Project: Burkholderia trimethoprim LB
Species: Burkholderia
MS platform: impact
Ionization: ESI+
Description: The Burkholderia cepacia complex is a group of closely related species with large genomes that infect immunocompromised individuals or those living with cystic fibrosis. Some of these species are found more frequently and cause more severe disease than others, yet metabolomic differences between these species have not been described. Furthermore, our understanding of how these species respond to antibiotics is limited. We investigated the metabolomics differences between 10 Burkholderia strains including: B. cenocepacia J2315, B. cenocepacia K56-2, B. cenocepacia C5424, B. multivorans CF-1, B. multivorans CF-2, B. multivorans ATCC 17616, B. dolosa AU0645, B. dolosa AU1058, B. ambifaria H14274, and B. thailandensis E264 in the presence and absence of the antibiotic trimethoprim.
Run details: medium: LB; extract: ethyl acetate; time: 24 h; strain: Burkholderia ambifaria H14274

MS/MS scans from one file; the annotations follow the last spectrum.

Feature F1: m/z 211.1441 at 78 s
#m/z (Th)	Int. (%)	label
70.0644	22	C4H8N+
72.0801	10	C4H10N+
98.0596	10	C5H8NO+
124.1119	10	C8H14N+ (C3H5NO2 lost)
154.0734	17	C7H10N2O2+•
169.1334	14	C9H17N2O+ (C2H2O lost)
197.1284	100	C10H17N2O2+ (CH2 lost)
198.1315	10
Feature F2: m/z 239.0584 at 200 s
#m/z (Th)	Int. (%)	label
117.0571	30	C8H7N+•
143.0732	25	C10H9N+•
152.0258	37	C8H7ClN+ (C3H5NO2 lost)
158.0836	16	C10H10N2+•
180.0215	48	C9H7ClNO+ (C2H5NO lost)
182.0193	12
193.0529	13	C10H10ClN2+ (CH2O2 lost)
222.0317	100	C11H9ClNO2+ (NH3 lost)
223.0346	11
224.0287	24
Feature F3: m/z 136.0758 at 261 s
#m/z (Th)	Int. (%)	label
91.0540	87	C7H7+ (CH3NO lost)
92.0569	7
94.0653	11	C6H8N+ (C2H2O lost)
117.0571	22	C8H7N+•
118.0650	100	C8H8N+ (H2O lost)
119.0685	10
136.0755	62	C8H10NO+ (precursor)
Feature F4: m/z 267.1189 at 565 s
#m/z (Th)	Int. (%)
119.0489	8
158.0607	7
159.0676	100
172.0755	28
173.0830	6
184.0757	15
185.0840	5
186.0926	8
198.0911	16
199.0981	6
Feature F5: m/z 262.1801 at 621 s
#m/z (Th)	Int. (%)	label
92.0491	11	C6H6N+
118.0643	6	C8H8N+
120.0441	100	C7H6NO+
121.0467	8
130.0647	7	C9H8N+
146.0606	9	C9H8NO+
160.0754	5	C10H10NO+
226.1597	7	C16H20N+ (2 H2O lost)
244.1693	30	C16H22NO+ (H2O lost)
245.1734	6
Feature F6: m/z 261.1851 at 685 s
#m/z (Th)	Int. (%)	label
77.0380	5	C6H5+
105.0335	100	C7H5O+
106.0370	6
109.1010	11	C8H13+
135.0806	14	C9H11O+
136.9321	7
243.1747	10	C17H23O+ (H2O lost)
Feature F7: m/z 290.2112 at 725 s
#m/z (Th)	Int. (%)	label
92.0490	11	C6H6N+
95.0851	5	C7H11+
118.0653	7	C8H8N+
120.0443	100	C7H6NO+
130.0649	7	C9H8N+
146.0591	6	C9H8NO+
156.0805	5	C11H10N+
254.1911	8	C18H24N+ (2 H2O lost)
272.2004	31	C18H26NO+ (H2O lost)
273.2029	6
Feature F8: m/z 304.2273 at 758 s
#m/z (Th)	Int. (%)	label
92.0488	10	C6H6N+
94.0646	8	C6H8N+
120.0440	100	C7H6NO+
121.0473	7
132.0805	14	C9H10N+
144.0804	6	C10H10N+
150.0910	6	C9H12NO+
160.0754	12	C10H10NO+
268.2058	7	C19H26N+ (2 H2O lost)
286.2159	14	C19H28NO+ (H2O lost)
Feature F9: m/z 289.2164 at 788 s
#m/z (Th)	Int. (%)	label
77.0380	7	C6H5+
81.0693	5	C6H9+
95.0851	9	C7H11+
105.0333	100	C7H5O+
106.0360	8
135.0802	13	C9H11O+
137.1325	6	C10H17+
271.2048	12	C19H27O+ (H2O lost)
Feature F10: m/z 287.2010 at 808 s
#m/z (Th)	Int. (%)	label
77.0380	7	C6H5+
83.0856	5	C6H11+
105.0335	100	C7H5O+
106.0362	11
135.1170	8	C10H15+
153.1279	5	C10H17O+
173.0831	8
285.2043	5

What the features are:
F1 (211.1441): Composition C11H19N2O2+; not identified further. Class: Carboxylic acids and derivatives.
Chance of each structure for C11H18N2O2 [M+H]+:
  Cyclo(proline-leucine), CC(C)CC1NC(=O)C2CCCN2C1=O: 35%
  3-(2-methylpropylidene)-6-propan-2-ylpiperazine-2,5-dione, CC(C)C=C1NC(=O)C(C(C)C)NC1=O: 5%
  other: 60%
F2 (239.0584): Ion C11H12ClN2O2+, likely [M+H]+ of C11H11ClN2O2; structure open.
Chance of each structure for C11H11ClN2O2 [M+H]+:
  NC(Cc1c[nH]c2c(Cl)cccc12)C(=O)O: 15%
  NC(Cc1c[nH]c2cc(Cl)ccc12)C(=O)O: 10%
  5-chloro-dl-tryptophan, NC(Cc1c[nH]c2ccc(Cl)cc12)C(=O)O: 4%
  2-amino-3-(4-chloro-1H-indol-3-yl)propanoic acid, NC(Cc1c[nH]c2cccc(Cl)c12)C(=O)O: 3%
  other: 68%
F3 (136.0758): Composition C8H10NO+; not identified further. Class: Organooxygen compounds.
F4 (267.1189): Not annotated.
F5 (262.1801): Composition C16H24NO2+; not identified further.
F6 (261.1851): Composition C17H25O2+; not identified further. Class: Organooxygen compounds.
F7 (290.2112): Ion C18H28NO2+, likely [M+H]+ of C18H27NO2; structure open.
F8 (304.2273): Composition C19H30NO2+; not identified further. Class: Organooxygen compounds.
F9 (289.2164): Ion C19H29O2+, likely [M+H]+ of C19H28O2; structure open.
Chance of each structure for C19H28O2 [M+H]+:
  2-methyl-1-phenyldodecane-1,3-dione, CCCCCCCCCC(=O)C(C)C(=O)c1ccccc1: 10%
  other: 90%
F10 (287.2010): Ion formula probably C19H27O2+.
